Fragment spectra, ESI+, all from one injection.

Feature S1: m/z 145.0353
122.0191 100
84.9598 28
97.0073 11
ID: Unassigned. tR 1.3 min.

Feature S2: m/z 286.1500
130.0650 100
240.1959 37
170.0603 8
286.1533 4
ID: No confident match or formula. tR 3.2 min.

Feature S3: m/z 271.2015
210.1485 100 C12H20NO2+ loss of C2H7NO
271.2007 95 C14H27N2O3+ precursor
192.1383 48 C12H18NO+ loss of C2H9NO2
253.1920 9 C14H25N2O2+ loss of H2O
182.1535 9 C11H20NO+ loss of C3H7NO2
70.0653 9 C4H8N+
86.0966 8 C5H12N+
84.0808 7 C5H10N+
105.0698 4 C8H9+
ID: Ion formula probably C14H27N2O3+. tR 2.6 min.

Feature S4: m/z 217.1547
72.0810 100 C4H10N+
86.0966 32 C5H12N+
84.9598 13
70.0656 12 C4H8N+
144.0809 8
217.1569 7 C10H21N2O3+ precursor
170.1171 7 C9H16NO2+ loss of CH5NO
109.0714 6
175.9139 6
116.9334 6
ID: Likely formula C10H20N2O3 ([M+H]+, ion C10H21N2O3+). tR 1.9 min.

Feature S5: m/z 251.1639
251.1605 100
191.1428 80 C13H19O+ loss of C2H4O2
179.1062 67
233.1533 66 C15H21O2+ loss of H2O
150.1279 66
135.0801 65 C9H11O+
173.1325 60 C13H17+ loss of C2H6O3
215.1427 55 C15H19O+ loss of 2 H2O
81.0700 53 C6H9+
107.0854 49 C8H11+
95.0854 46 C7H11+
145.1011 44 C11H13+
123.0803 42 C8H11O+
121.1012 39 C9H13+
93.0699 38 C7H9+
205.1588 38 C14H21O+ loss of CH2O2
105.0700 37 C8H9+
187.1486 36 C14H19+ loss of CH2O2 + H2O
133.1012 32 C10H13+
119.0857 29 C9H11+
149.0962 28 C10H13O+
147.1164 26 C11H15+
109.0649 25 C7H9O+
163.1476 24 C12H19+ loss of C3H4O3
159.0804 17
159.1171 16 C12H15+ loss of C3H8O3
121.0646 16 C8H9O+
69.0336 16 C4H5O+
ID: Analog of 7alpha-Hydroxydehydrocostus lactone (C=C1CCC2(O)C(=C)C(=O)OC2C2C(=C)CCC12); mass difference +4.0313, +H4. So [M+H]+ of C15H22O3. The formula is firmer than the structure. tR 2.9 min.

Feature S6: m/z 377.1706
234.1124 100 C13H16NO3+
70.0653 85 C4H8N+
341.1480 68 C19H21N2O4+ loss of 2 H2O
323.1961 66
86.0964 51 C5H12N+
185.0921 51 C8H13N2O3+
198.0916 47 C13H12NO+
116.0705 46 C5H10NO2+
164.1069 36 C10H14NO+
84.0807 29 C5H10N+
120.0807 16 C8H10N+
359.1603 16 C19H23N2O5+ loss of H2O
295.0961 13 C18H15O4+ loss of CH10N2O2
72.0810 11 C4H10N+
313.1060 11 C18H17O5+ loss of CH8N2O
114.0544 10 C5H8NO2+
200.1264 9
312.1241 9 C18H18NO4+ loss of CH7NO2
263.1389 8 C14H19N2O3+
218.1383 8 C10H20NO4+
91.0541 8 C7H7+
216.1030 8
182.1168 8 C10H16NO2+
84.0442 8 C4H6NO+
351.0761 7
213.0872 7 C9H13N2O4+
78.0939 6
64.9711 6
ID: Likely formula C19H24N2O6 ([M+H]+, ion C19H25N2O6+). Class: Carboxylic acids and derivatives. tR 2.4 min.

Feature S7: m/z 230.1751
212.1642 100 C12H22NO2+ loss of H2O
230.1748 68 C12H24NO3+ precursor
100.0756 48 C5H10NO+
130.1225 37 C7H16NO+
101.0597 32 C5H9O2+
55.0547 17 C4H7+
70.0653 13 C4H8N+
86.0965 10 C5H12N+
72.0810 10 C4H10N+
95.0853 8 C7H11+
83.0490 7 C5H7O+
213.1680 6
112.0756 5 C6H10NO+
ID: Composition C12H24NO3+; not identified further. tR 2.6 min.

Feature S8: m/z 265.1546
72.0810 100 C4H10N+
100.0755 26 C5H10NO+
166.0860 17 C9H12NO2+ loss of C5H9NO
120.0806 11 C8H10N+
107.0490 9 C7H7O+
118.0859 9 C5H12NO2+
55.0547 5 C4H7+
84.0810 5 C5H10N+
139.0502 4 C6H7N2O2+
247.1324 4
ID: Likely formula C14H20N2O3 ([M+H]+, ion C14H21N2O3+). tR 2.8 min.
Structure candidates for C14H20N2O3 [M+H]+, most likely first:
39% Valylphenylalanine, CC(C)C(N)C(=O)NC(Cc1ccccc1)C(=O)O
61% not listed

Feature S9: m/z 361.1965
200.1278 100 C10H18NO3+
307.1644 40 C16H23N2O4+ loss of 3 H2O
325.1756 25 C16H25N2O5+ loss of 2 H2O
116.0704 19 C5H10NO2+
164.1070 17 C10H14NO+
218.1387 17 C10H20NO4+
343.1863 13 C16H27N2O6+ loss of H2O
86.0964 10 C5H12N+
182.1169 8 C10H16NO2+
229.1527 5
361.1961 4 C16H29N2O7+ precursor
ID: Likely formula C16H28N2O7 ([M+H]+, ion C16H29N2O7+). Class: Carboxylic acids and derivatives. tR 1.6 min.

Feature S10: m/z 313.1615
120.0806 100 C8H10N+
313.1602 72 C12H21N6O4+ precursor
295.1524 14 C12H19N6O3+ loss of H2O
123.0438 12 C7H7O2+
70.0653 5 C4H8N+
84.0807 4 C5H10N+
86.0964 4 C5H12N+
ID: C12H21N6O4+ fits the precursor and fragments; [M+H]+ of C12H20N6O4. Structure not assigned. tR 2.9 min.

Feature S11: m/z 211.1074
141.1021 100 C7H13N2O+ loss of C3H2O2
169.0971 64 C8H13N2O2+ loss of C2H2O
184.0959 63 C9H14NO3+ loss of HCN
113.0345 49 C4H5N2O2+ loss of C6H10O
113.1069 47 C6H13N2+ loss of C4H2O3
85.0397 44 C3H5N2O+
211.1079 43 C10H15N2O3+ precursor
96.0443 41 C5H6NO+
70.0653 27 C4H8N+
193.9296 8
193.1326 7
164.1083 7
116.9068 6
111.0305 6
53.9608 6
ID: Composition C10H15N2O3+; not identified further. tR 1.1 min.

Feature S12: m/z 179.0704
179.0704 100 C10H11O3+ precursor
123.0440 37 C7H7O2+ loss of C3H4O
161.0592 16 C10H9O2+ loss of H2O
151.0755 9 C9H11O2+ loss of CO
119.0494 9 C8H7O+ loss of C2H4O2
91.0544 4
105.0697 4 C8H9+ loss of C2H2O3
133.0644 3 C9H9O+ loss of CH2O2
84.0806 3
133.1013 3
156.9723 2
119.0852 2
58.0655 2
120.0527 2
76.9436 2
ID: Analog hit: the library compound | O=C1CCc2ccc(O)cc2O1 | [M+H]+ | delta +14.0157 | +CH2. So [M+H]+ of C10H10O3. The scaffold is a hypothesis. tR 2.2 min.

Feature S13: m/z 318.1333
300.1226 100 C17H18NO4+ loss of H2O
318.1318 39 C17H20NO5+ precursor
84.0809 23 C5H10N+
152.0702 11 C8H10NO2+
86.0963 10 C5H12N+
129.1022 9
301.1255 8
70.0655 7 C4H8N+
72.0809 6 C4H10N+
265.3268 6
302.1236 6
277.1309 6
287.2769 5
96.1328 5
139.1757 5
ID: Likely formula C17H19NO5 ([M+H]+, ion C17H20NO5+). tR 2.2 min.

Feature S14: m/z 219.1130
120.0806 100 C8H10N+ loss of C4H5NO2
219.1161 18
191.1184 15 C11H15N2O+ loss of CO
174.0919 10 C11H12NO+ loss of CH3NO
146.0967 10 C10H12N+ loss of C2H3NO2
159.1173 9
74.0603 4 C3H8NO+
ID: Composition C12H15N2O2+; not identified further. tR 2.3 min.
Structure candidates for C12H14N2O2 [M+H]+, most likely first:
46% Cyclo(L-Phe-Ala), CC1NC(=O)C(Cc2ccccc2)NC1=O
54% not listed

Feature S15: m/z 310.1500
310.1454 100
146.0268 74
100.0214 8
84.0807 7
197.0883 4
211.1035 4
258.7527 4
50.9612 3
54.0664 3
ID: No annotation. tR 1.9 min.

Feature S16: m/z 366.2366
366.2354 100 C17H33N3NaO4+ precursor
253.1513 44 C11H22N2NaO3+
154.0843 22 C6H13NNaO2+
164.0684 13 C7H11NNaO2+
70.0655 13 C4H8N+
84.0808 8 C5H10N+
86.0967 6 C5H12N+
267.1689 5
140.0685 5 C5H11NNaO2+
110.0717 4 C5H8N3+
120.0809 4 C8H10N+
195.0780 4
286.8793 4
84.0226 3
ID: Likely formula C17H33N3O4 ([M+Na]+, ion C17H33N3NaO4+). tR 2.8 min.

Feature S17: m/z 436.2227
436.2221 100 C25H30N3O4+ precursor
348.1229 50 C21H18NO4+ loss of C4H12N2
419.1951 41 C25H27N2O4+ loss of NH3
72.0809 17 C4H10N+
84.0806 16 C5H10N+
86.0965 13 C5H12N+
290.0793 10
380.1545 8
402.0806 8
123.9194 7
82.9633 6
ID: Likely formula C25H29N3O4 ([M+H]+, ion C25H30N3O4+). tR 3.1 min.
Structure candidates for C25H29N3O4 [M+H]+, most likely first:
22% Cadabicine, O=C1C=Cc2ccc(O)c(c2)Oc2ccc(cc2)C=CC(=O)NCCCNCCCCN1
6% O=C1C=Cc2ccc(cc2)Oc2cc(ccc2O)C=CC(=O)NCCCNCCCCN1 (in silico)
72% not listed

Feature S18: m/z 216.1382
201.1144 100 C13H15NO+•
216.1382 99 C14H18NO+ precursor
188.1069 13 C12H14NO+ loss of C2H4
70.0653 11 C4H8N+
173.0833 5
186.0909 5 C12H12NO+ loss of C2H6
202.1169 5
129.0703 5 C10H9+ loss of C4H9NO
ID: Likely formula C14H17NO ([M+H]+, ion C14H18NO+). tR 3.2 min.
Structure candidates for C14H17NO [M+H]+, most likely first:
6% 6-methoxy-4a-methyl-1,2,3,4-tetrahydrocarbazole, COc1ccc2c(c1)C1(C)CCCCC1=N2
5% 7-methoxy-9-methyl-1,2,3,4-tetrahydrocarbazole, COc1ccc2c3c(n(C)c2c1)CCCC3
5% 8-methoxy-5-methyl-2,3,4,9-tetrahydro-1H-carbazole, COc1ccc(C)c2c3c([nH]c12)CCCC3
4% COc1cc2c3c(c1)c(C)c(C)n3CCC2
4% 8-methoxy-9-methyl-1,2,3,4-tetrahydrocarbazole, COc1cccc2c3c(n(C)c12)CCCC3
76% not listed

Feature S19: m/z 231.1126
231.1133 100 C13H15N2O2+ precursor
91.0541 25 C7H7+
175.0870 24 C10H11N2O+ loss of C3H4O
203.1187 21
186.0908 16 C12H12NO+ loss of CH3NO
118.0649 15 C8H8N+
120.0802 11 C8H10N+
70.0652 11 C4H8N+
84.0443 6 C4H6NO+
130.0650 5 C9H8N+
72.0810 4 C4H10N+
86.0958 4
185.1329 3
171.1171 3
131.0854 3 C10H11+
189.1270 3
227.2714 3
226.2222 3
131.0494 3 C9H7O+
102.9078 3
137.1785 3
129.0699 3 C10H9+
ID: Composition C13H15N2O2+; not identified further. tR 3.2 min.
Structure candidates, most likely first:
6% O=C1NC2CCC(=O)N2C1Cc1ccccc1 as [M+H]+
4% 3-benzyl-6-(2-hydroxyethyl)piperazine-2,5-dione, O=C1NC(Cc2ccccc2)C(=O)NC1CCO as [M+H-H2O]+
90% not listed

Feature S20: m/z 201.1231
173.1280 100 C8H17N2O2+ loss of CO
86.0963 57 C5H12N+
101.0709 40 C4H9N2O+
72.0810 40 C4H10N+
74.0601 36 C3H8NO+
128.1069 26 C7H14NO+ loss of C2H3NO2
129.1021 9 C6H13N2O+ loss of C3H4O2
156.1018 9 C8H14NO2+ loss of CH3NO
201.1261 8
84.0445 7 C4H6NO+
141.8321 7
69.0701 6 C5H9+
60.0419 6
87.0553 6 C3H7N2O+
60.0450 6 C2H6NO+
70.0385 5
ID: Composition C9H17N2O3+; not identified further. Class: Carboxylic acids and derivatives. tR 2.1 min.

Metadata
Sample origin: Mus musculus
Acquired on: Q Exactive
Extract: methanol-water (1:1)
Strain: C57BL/6N
Time: pre sleep deprivation
Material: stool
Treatment: MV
Sleep: sleep deprivation
Method: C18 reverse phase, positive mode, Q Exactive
Latitude and longitude as deposited: 42.06 N, 87.67 W
Title: ONR Primary - Stool
MassIVE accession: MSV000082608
